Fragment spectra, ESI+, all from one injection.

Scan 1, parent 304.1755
67.0549(6) <C5H7+>
69.0705(16) <C5H9+>
71.0499(7) <C4H7O+>
74.0970(23) <C4H12N+>
83.0493(5) <C5H7O+>
85.0288(6) <C4H5O2+>
93.0704(5) <C7H9+>
96.0809(12) <C6H10N+>
97.0651(5) <C6H9O+>
99.0443(13) <C5H7O2+>
112.0482(6)
113.0596(13) <C6H9O2+>
114.0917(100) <C6H12NO+>
127.0389(4) <C6H7O3+>
129.0910(6) <C7H13O2+>
146.0962(16) <C10H12N+>
146.1176(21) <C7H16NO2+>
155.0838(5)
159.0654(11) <C7H11O4+>
159.0797(8)
163.0765(5) <C10H11O2+>
173.0960(5) <C12H13O+>
204.1747(26)
212.0750(4)
220.0024(5)
230.1211(6)
244.0996(9)
258.1181(16)
272.1634(21)
276.1261(6)
286.0749(6)
286.1094(10)
286.1642(19)
Call: Ion C14H26NO6+, likely [M+H]+ of C14H25NO6; structure open. Likely class: Fatty Acyls. Estimated probability 0.94. tR 4.2 min.

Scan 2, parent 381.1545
55.0186(14) <C3H3O+>
74.0970(22)
89.0601(14) <C4H9O2+>
99.0445(100) <C5H7O2+>
114.0915(13)
121.0649(14) <C8H9O+>
143.0856(14) <C11H11+>
157.1014(13) <C12H13+>
159.0803(12) <C11H11O+>
163.0754(12) <C10H11O2+>
171.1164(14) <C13H15+>
173.0962(16) <C12H13O+>
175.0756(13) <C11H11O2+>
183.1170(14) <C14H15+>
185.0961(13) <C13H13O+>
185.1318(13)
187.1117(15) <C13H15O+>
189.0908(12) <C12H13O2+>
199.1116(12) <C14H15O+>
201.0914(16) <C13H13O2+>
203.1062(15)
215.1068(23) <C14H15O2+>
227.1068(13) <C15H15O2+>
229.0856(12)
229.1228(22) <C15H17O2+>
243.1013(21)
243.1384(13) <C16H19O2+>
257.1171(18) <C16H17O3+>
271.0967(12) <C16H15O4+>
271.1323(20)
289.1440(17) <C17H21O4+ (C2H4O4 lost)>
299.1275(18)
303.1239(15) <C17H19O5+ (C2H6O3 lost)>
317.1388(24) <C18H21O5+ (CH2O2 + H2O lost)>
335.1499(13) <C18H23O6+ (CH2O2 lost)>
345.1335(20) <C19H21O6+ (2 H2O lost)>
Call: Ion C19H25O8+, likely [M+H]+ of C19H24O8; structure open. Estimated probability 0.91. tR 4.2 min.
Ranked candidates for C19H24O8 [M+H]+: Cedronolactone E, CC1C(O)C2=C3C(C)(CC4OC(=O)C(O)C1C34CO)C1OC(=O)CC1(C)O2 (0.09); CC1C2=CC(=O)C(C)(CC3OC(O)(C4(C)CO4)C4(C)C(=O)OC(C1O)C34)O2 (in silico) (0.04); other (0.87)

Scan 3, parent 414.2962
114.0916(100) <C6H12NO+>
227.1755(7) <C12H23N2O2+>
228.1594(24) <C12H22NO3+>
245.1859(8) <C12H25N2O3+>
341.2435(12)
414.2965(4) <C21H40N3O5+ precursor>
Call: Ion C21H40N3O5+, likely [M+H]+ of C21H39N3O5; structure open. Likely class: Fatty Acyls. Estimated probability 0.96. tR 4.2 min.
Ranked candidates for C21H39N3O5 [M+H]+: CCC(=O)NCCCCCC(=O)NCCCCCC(=O)NCCCCCC(=O)O (in silico) (0.19); other (0.81)

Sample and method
Source given for the study: environmental samples
Acquired on: Q Exactive
Preparation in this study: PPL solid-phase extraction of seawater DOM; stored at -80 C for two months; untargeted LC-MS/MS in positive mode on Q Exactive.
Method: LC-MS/MS positive mode, Q Exactive
Material: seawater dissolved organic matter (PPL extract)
Setting: shipboard incubation experiment
Data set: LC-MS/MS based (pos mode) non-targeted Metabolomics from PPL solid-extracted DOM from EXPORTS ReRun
